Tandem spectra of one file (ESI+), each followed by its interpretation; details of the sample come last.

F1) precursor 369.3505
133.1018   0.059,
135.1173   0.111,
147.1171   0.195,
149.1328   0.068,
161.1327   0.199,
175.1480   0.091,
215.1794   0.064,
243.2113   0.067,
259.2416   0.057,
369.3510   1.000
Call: Composition C27H45+; not identified further. Class: Steroids and steroid derivatives. Estimated probability 1.00. It comes off at 6.1 min.
Fragment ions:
  133.1018: C10H13+
  135.1173: C10H15+
  147.1171: C11H15+
  149.1328: C11H17+
  161.1327: C12H17+
  175.1480: C13H19+
  215.1794: C16H23+
  243.2113: C18H27+
  259.2416: C19H31+
  369.3510: C27H45+ precursor

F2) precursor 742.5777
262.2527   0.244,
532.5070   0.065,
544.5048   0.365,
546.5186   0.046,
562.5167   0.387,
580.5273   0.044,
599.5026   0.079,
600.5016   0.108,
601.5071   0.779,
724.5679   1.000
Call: Ion C42H80NO9+, likely [M+H]+ of C42H79NO9; structure open. Class: Sphingolipids. Estimated probability 0.99. It comes off at 6.2 min.
Fragment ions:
  262.2527: C18H32N+
  532.5070: C35H66NO2+
  562.5167: C36H68NO3+
  580.5273: C36H70NO4+
  599.5026: C39H67O4+
  601.5071: C35H69O7+
  724.5679: C42H78NO8+ loss of H2O

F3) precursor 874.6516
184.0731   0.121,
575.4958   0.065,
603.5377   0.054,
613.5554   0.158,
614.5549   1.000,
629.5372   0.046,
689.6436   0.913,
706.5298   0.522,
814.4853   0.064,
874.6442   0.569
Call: PS 42:1, C48H92NO10P, [M+H]+; phosphatidylserine by its class-specific fragments. Only the total of carbons and double bonds is known. It comes off at 6.2 min.
Fragment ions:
  603.5377: C39H71O4+
  613.5554: C41H73O3+
  629.5372: C37H73O7+
  689.6436: C45H85O4+
  874.6442: C48H93NO10P+ precursor

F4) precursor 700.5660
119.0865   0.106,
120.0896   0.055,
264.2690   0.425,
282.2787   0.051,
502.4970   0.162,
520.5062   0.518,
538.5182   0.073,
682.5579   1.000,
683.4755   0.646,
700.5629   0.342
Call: Fragments are those of a hexosylceramide. Mass fits HexCer 18:1;O2/16:0, C40H77NO8, as [M+H]+. Double-bond positions are not determined. It comes off at 6.2 min.
Fragment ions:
  119.0865: C9H11+
  264.2690: C18H34N+
  282.2787: C18H36NO+
  502.4970: C34H64NO+
  520.5062: C34H66NO2+
  538.5182: C34H68NO3+
  682.5579: C40H76NO7+ loss of H2O

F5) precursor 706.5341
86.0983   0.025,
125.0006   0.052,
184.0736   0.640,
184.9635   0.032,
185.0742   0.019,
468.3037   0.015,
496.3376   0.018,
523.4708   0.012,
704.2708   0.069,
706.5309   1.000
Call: Lipid: PC 30:0 (C38H76NO8P, [M+H]+). May be an in-source fragment of F3. It comes off at 6.2 min.
Fragment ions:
  125.0006: C2H6O4P+
  184.0736: C5H15NO4P+
  706.5309: C38H77NO8P+ precursor

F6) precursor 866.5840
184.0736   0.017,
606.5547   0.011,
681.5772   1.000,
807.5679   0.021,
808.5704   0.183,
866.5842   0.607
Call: Lipid: PS 42:5 (C48H84NO10P, [M+H]+). It comes off at 6.4 min.

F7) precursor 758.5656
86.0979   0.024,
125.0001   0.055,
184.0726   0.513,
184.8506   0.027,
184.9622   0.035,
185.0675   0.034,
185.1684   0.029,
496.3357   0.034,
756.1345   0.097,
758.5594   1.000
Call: Fragments are those of a phosphatidylcholine. Mass fits PC 34:2, C42H80NO8P, as [M+H]+. It comes off at 6.5 min.
Fragment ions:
  125.0001: C2H6O4P+
  184.0726: C5H15NO4P+

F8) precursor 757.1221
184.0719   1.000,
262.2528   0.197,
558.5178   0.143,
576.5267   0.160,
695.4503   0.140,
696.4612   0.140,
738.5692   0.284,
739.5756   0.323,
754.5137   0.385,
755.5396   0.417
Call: No confident match or formula. It comes off at 6.5 min.

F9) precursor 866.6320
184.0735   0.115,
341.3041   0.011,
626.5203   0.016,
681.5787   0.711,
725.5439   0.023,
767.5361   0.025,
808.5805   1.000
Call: Unknown. It comes off at 6.6 min.

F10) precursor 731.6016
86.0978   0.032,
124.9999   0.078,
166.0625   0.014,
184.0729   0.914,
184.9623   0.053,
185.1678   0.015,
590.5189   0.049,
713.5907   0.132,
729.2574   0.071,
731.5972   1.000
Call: Fragments are those of a sphingomyelin. Mass fits SM 36:1;O2, C41H83N2O6P, as [M+H]+. It comes off at 6.7 min.
Fragment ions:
  124.9999: C2H6O4P+
  184.0729: C5H15NO4P+

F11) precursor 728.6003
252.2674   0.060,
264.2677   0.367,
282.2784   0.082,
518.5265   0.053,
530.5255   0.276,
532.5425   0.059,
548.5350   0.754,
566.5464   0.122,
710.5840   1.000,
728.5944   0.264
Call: HexCer 18:1;O2/18:0, C42H81NO8, [M+H]+; hexosylceramide by its class-specific fragments. It comes off at 6.8 min.
Fragment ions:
  252.2674: C17H34N+
  264.2677: C18H34N+
  282.2784: C18H36NO+
  518.5265: C35H68NO+
  532.5425: C36H70NO+
  548.5350: C40H68+•
  566.5464: C40H70O+•

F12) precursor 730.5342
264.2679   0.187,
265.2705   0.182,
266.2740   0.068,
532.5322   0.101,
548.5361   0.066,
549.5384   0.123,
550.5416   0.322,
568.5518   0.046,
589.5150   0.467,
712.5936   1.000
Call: PE 35:2, C40H76NO8P, [M+H]+; phosphatidylethanolamine by its class-specific fragments. It comes off at 6.8 min.
Fragment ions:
  264.2679: C18H34N+

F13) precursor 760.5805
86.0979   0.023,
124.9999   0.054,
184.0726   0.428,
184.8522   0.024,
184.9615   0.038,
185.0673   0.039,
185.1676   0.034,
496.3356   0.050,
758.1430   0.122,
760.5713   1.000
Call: [M+H]+ of PC 34:1, C42H82NO8P (rule-based lipid annotation). It comes off at 6.9 min.
Fragment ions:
  124.9999: C2H6O4P+
  184.0726: C5H15NO4P+

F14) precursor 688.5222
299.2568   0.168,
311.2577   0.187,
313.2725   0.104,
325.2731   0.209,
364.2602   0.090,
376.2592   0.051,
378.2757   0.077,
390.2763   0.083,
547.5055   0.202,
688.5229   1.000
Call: Ion C38H75NO7P+, likely [M+H]+ of C38H74NO7P; structure open. Class: Glycerophospholipids. Estimated probability 1.00. It comes off at 7.0 min.
Fragment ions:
  299.2568: C18H35O3+
  311.2577: C19H35O3+
  313.2725: C19H37O3+
  325.2731: C20H37O3+
  364.2602: C18H39NO4P+
  376.2592: C19H39NO4P+
  378.2757: C19H41NO4P+
  390.2763: C20H41NO4P+
  547.5055: C36H67O3+
  688.5229: C38H75NO7P+ precursor

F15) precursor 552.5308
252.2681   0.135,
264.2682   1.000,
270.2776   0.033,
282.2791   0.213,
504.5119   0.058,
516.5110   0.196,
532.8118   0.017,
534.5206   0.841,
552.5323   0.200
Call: Cer 18:1;O2/17:0, C35H69NO3, [M+H]+; ceramide by its class-specific fragments. It comes off at 7.2 min.
Fragment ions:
  252.2681: C17H34N+
  264.2682: C18H34N+
  282.2791: C18H36NO+
  504.5119: C34H66NO+ loss of CH4O2
  516.5110: C35H66NO+ loss of 2 H2O
  552.5323: C35H70NO3+ precursor

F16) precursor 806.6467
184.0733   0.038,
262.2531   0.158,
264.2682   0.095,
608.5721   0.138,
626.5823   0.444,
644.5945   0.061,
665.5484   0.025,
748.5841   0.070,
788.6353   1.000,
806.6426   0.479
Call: Ion C48H88NO8+, likely [M+H]+ of C48H87NO8; structure open. Estimated probability 0.99. It comes off at 7.2 min.
Fragment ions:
  262.2531: C18H32N+
  264.2682: C18H34N+
  788.6353: C48H86NO7+ loss of H2O
  806.6426: C48H88NO8+ precursor

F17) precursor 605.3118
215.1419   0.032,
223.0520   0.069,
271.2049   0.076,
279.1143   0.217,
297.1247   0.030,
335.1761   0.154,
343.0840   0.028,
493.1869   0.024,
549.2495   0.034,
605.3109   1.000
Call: Tentative: Bis (2,4-di-tert-butylphenyl) pentaerythritol diphosphite (C33H50O6P2, [M+H]+), CC(C)(C)c1ccc(OP2OCC3(CO2)COP(Oc2ccc(C(C)(C)C)cc2C(C)(C)C)OC3)c(C(C)(C)C)c1, or a close isomer. It comes off at 7.3 min.
Fragment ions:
  215.1419: C15H19O+
  223.0520: C11H12O3P+
  271.2049: C19H27O+
  605.3109: C33H51O6P2+ precursor

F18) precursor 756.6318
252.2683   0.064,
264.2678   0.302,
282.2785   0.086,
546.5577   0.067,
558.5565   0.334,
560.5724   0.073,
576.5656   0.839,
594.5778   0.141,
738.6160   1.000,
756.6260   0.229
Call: Head-group and chain ions give hexosylceramide: HexCer 18:1;O2/20:0, C44H85NO8, [M+H]+. It comes off at 7.4 min.
Fragment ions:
  252.2683: C17H34N+
  264.2678: C18H34N+
  282.2785: C18H36NO+
  546.5577: C37H72NO+
  576.5656: C42H72+•
  594.5778: C42H74O+•

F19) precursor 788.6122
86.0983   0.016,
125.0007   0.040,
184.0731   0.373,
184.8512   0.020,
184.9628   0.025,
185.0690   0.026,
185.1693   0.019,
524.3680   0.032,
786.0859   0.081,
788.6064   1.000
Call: PC 36:1, C44H86NO8P, [M+H]+; phosphatidylcholine by its class-specific fragments. Sum composition; the individual chains are not resolved. It comes off at 7.5 min.
Fragment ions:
  125.0007: C2H6O4P+
  184.0731: C5H15NO4P+
  524.3680: C26H55NO7P+

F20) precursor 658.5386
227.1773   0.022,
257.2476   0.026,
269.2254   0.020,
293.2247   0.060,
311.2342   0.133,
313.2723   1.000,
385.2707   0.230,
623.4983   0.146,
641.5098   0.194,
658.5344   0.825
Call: Fragments are those of a diacylglycerol. Mass fits DG 16:0_22:6, C41H68O5, as [M+NH4]+. It comes off at 7.5 min.
Fragment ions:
  293.2247: C22H29+
  313.2723: C19H37O3+
  658.5344: C41H72NO5+ precursor

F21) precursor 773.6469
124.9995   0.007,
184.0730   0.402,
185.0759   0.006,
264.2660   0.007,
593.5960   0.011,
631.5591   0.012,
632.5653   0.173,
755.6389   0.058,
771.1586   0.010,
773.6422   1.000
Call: Lipid: SM 39:1;O2 (C44H89N2O6P, [M+H]+). It comes off at 7.7 min.
Fragment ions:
  184.0730: C5H15NO4P+
  755.6389: C44H88N2O5P+ loss of H2O

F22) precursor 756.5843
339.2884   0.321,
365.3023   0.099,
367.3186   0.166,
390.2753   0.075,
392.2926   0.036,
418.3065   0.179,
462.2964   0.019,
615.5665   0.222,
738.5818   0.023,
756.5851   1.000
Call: Ion C43H83NO7P+, likely [M+H]+ of C43H82NO7P; structure open. Class: Glycerophospholipids. Estimated probability 0.99. It comes off at 7.9 min.
Fragment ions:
  339.2884: C21H39O3+
  367.3186: C23H43O3+
  390.2753: C20H41NO4P+
  418.3065: C22H45NO4P+
  462.2964: C23H45NO6P+
  738.5818: C43H81NO6P+ loss of H2O
  756.5851: C43H83NO7P+ precursor

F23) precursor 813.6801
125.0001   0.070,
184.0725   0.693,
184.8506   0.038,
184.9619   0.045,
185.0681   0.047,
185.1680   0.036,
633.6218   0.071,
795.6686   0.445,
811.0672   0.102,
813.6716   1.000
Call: SM 42:2;O2, C47H93N2O6P, [M+H]+; sphingomyelin by its class-specific fragments. It comes off at 7.9 min.
Fragment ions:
  125.0001: C2H6O4P+
  184.0725: C5H15NO4P+
  185.0681: C4H14N2O4P+

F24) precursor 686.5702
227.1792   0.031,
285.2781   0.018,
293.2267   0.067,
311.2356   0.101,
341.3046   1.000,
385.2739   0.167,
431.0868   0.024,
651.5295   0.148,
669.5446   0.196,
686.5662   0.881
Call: diacylglycerol; DG 18:0_22:6; C43H72O5; [M+NH4]+. It comes off at 8.1 min.
Fragment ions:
  293.2267: C22H29+
  311.2356: C22H31O+
  341.3046: C21H41O3+
  385.2739: C25H37O3+
  669.5446: C43H73O5+ loss of NH3
  686.5662: C43H76NO5+ precursor

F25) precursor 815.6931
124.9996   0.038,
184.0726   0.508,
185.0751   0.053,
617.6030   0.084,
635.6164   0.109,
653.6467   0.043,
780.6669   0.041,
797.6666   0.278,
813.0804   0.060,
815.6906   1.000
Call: Fragments are those of a sphingomyelin. Mass fits SM 42:1;O2, C47H95N2O6P, as [M+H]+. It comes off at 8.1 min.
Fragment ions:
  124.9996: C2H6O4P+
  184.0726: C5H15NO4P+
  635.6164: C45H79O+
  780.6669: C47H91NO5P+ loss of H2O + NH3

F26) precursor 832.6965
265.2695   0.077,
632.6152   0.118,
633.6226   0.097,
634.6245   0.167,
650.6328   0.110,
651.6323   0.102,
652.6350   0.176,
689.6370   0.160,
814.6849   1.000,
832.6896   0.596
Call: No confident match or formula. It comes off at 8.3 min.

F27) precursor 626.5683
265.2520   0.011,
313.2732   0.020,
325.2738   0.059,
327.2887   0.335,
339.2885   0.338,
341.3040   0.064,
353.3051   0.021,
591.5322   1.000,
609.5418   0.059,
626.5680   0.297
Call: Head-group and chain ions give diacylglycerol: DG 17:0_18:1, C38H72O5, [M+NH4]+. It comes off at 8.3 min.
Fragment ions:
  325.2738: C20H37O3+
  327.2887: C20H39O3+
  339.2885: C21H39O3+
  341.3040: C21H41O3+
  591.5322: C38H71O4+ loss of H2O + NH3
  609.5418: C38H73O5+ loss of NH3
  626.5680: C38H76NO5+ precursor

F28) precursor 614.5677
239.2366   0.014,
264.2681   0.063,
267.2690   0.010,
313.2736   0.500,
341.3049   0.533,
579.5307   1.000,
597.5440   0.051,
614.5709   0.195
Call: [M+NH4]+ of DG 16:0_18:0, C37H72O5 (rule-based lipid annotation). It comes off at 8.4 min.
Fragment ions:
  264.2681: C18H34N+
  313.2736: C19H37O3+
  341.3049: C21H41O3+
  597.5440: C37H73O5+ loss of NH3
  614.5709: C37H76NO5+ precursor

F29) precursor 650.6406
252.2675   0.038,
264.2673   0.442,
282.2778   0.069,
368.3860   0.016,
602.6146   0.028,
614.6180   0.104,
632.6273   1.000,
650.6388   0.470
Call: Head-group and chain ions give ceramide: Cer 18:1;O2/24:0, C42H83NO3, [M+H]+. It comes off at 8.5 min.
Fragment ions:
  264.2673: C18H34N+
  282.2778: C18H36NO+
  650.6388: C42H84NO3+ precursor

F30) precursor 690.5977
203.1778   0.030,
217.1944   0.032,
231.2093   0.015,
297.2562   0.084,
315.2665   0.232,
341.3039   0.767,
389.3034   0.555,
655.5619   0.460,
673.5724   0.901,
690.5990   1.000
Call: Level 3: DG 18:0_22:4 | C43H76O5 | [M+NH4]+. It comes off at 8.5 min.
Fragment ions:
  297.2562: C22H33+
  315.2665: C22H35O+
  341.3039: C21H41O3+
  389.3034: C25H41O3+
  690.5990: C43H80NO5+ precursor

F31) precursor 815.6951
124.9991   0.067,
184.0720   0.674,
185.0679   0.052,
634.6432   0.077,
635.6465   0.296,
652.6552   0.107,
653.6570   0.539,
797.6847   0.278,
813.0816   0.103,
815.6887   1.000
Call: Level 3: SM 42:1;O2 | C47H95N2O6P | [M+H]+. It comes off at 8.5 min.
Fragment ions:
  185.0679: C4H14N2O4P+
  797.6847: C47H94N2O5P+ loss of H2O

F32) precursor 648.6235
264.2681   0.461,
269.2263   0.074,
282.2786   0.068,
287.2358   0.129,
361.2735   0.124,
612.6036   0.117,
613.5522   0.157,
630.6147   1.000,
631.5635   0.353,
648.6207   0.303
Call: Head-group and chain ions give ceramide: Cer 18:1;O2/24:1, C42H81NO3, [M+H]+. It comes off at 8.6 min.
Fragment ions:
  264.2681: C18H34N+
  269.2263: C20H29+
  282.2786: C18H36NO+
  287.2358: C20H31O+
  630.6147: C42H80NO2+ loss of H2O

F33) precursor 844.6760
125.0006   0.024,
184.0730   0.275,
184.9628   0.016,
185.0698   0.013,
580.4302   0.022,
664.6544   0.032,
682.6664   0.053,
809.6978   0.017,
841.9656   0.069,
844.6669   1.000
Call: [M+H]+ of PC 40:1, C48H94NO8P (rule-based lipid annotation). It comes off at 8.6 min.
Fragment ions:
  125.0006: C2H6O4P+
  184.0730: C5H15NO4P+
  580.4302: C30H63NO7P+

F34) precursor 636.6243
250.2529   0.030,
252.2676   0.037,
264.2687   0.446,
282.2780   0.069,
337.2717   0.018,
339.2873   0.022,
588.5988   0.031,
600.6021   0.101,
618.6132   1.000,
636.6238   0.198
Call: [M+H]+ of Cer 18:1;O2/23:0, C41H81NO3 (rule-based lipid annotation). It comes off at 8.8 min.
Fragment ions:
  264.2687: C18H34N+
  282.2780: C18H36NO+
  636.6238: C41H82NO3+ precursor

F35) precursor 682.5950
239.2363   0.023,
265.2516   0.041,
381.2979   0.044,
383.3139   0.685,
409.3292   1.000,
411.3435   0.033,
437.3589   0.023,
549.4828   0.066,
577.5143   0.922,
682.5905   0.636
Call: triacylglycerol; TG 38:1; C41H76O6; [M+NH4]+. It comes off at 8.9 min.
Fragment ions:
  265.2516: C18H33O+
  381.2979: C23H41O4+
  383.3139: C23H43O4+
  409.3292: C25H45O4+

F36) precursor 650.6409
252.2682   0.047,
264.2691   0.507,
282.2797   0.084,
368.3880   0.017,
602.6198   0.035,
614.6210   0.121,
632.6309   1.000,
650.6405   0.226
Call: ceramide; Cer 18:1;O2/24:0; C42H83NO3; [M+H]+. It comes off at 9.0 min.
Fragment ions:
  252.2682: C17H34N+
  264.2691: C18H34N+
  282.2797: C18H36NO+
  614.6210: C42H80NO+ loss of 2 H2O
  632.6309: C42H82NO2+ loss of H2O
  650.6405: C42H84NO3+ precursor

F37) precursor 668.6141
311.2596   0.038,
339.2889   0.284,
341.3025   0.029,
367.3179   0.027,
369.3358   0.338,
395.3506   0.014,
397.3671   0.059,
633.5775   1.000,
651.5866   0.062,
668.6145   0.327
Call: diacylglycerol; DG 18:1_20:0; C41H78O5; [M+NH4]+. It comes off at 9.0 min.
Fragment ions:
  339.2889: C21H39O3+
  369.3358: C23H45O3+
  397.3671: C25H49O3+
  668.6145: C41H82NO5+ precursor

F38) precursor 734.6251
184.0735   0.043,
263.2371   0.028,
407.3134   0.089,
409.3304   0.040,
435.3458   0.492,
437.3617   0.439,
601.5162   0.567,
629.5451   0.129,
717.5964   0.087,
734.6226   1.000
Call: Level 3: TG 42:3 | C45H80O6 | [M+NH4]+. It comes off at 9.1 min.
Fragment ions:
  263.2371: C18H31O+
  407.3134: C25H43O4+
  409.3304: C25H45O4+
  435.3458: C27H47O4+
  437.3617: C27H49O4+
  601.5162: C39H69O4+
  734.6226: C45H84NO6+ precursor

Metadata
Source: Mus musculus
Study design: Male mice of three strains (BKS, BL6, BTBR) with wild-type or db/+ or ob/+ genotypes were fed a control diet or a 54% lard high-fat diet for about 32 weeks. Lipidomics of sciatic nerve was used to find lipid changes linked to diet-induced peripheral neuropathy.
Sample: genotype: db/+ heterozygote; method: QTOF positive mode; material: sciatic nerve; time: 36 weeks of age; strain: BKS (C57BLKS/J); treatment: high-fat diet (54% kcal lard)
Data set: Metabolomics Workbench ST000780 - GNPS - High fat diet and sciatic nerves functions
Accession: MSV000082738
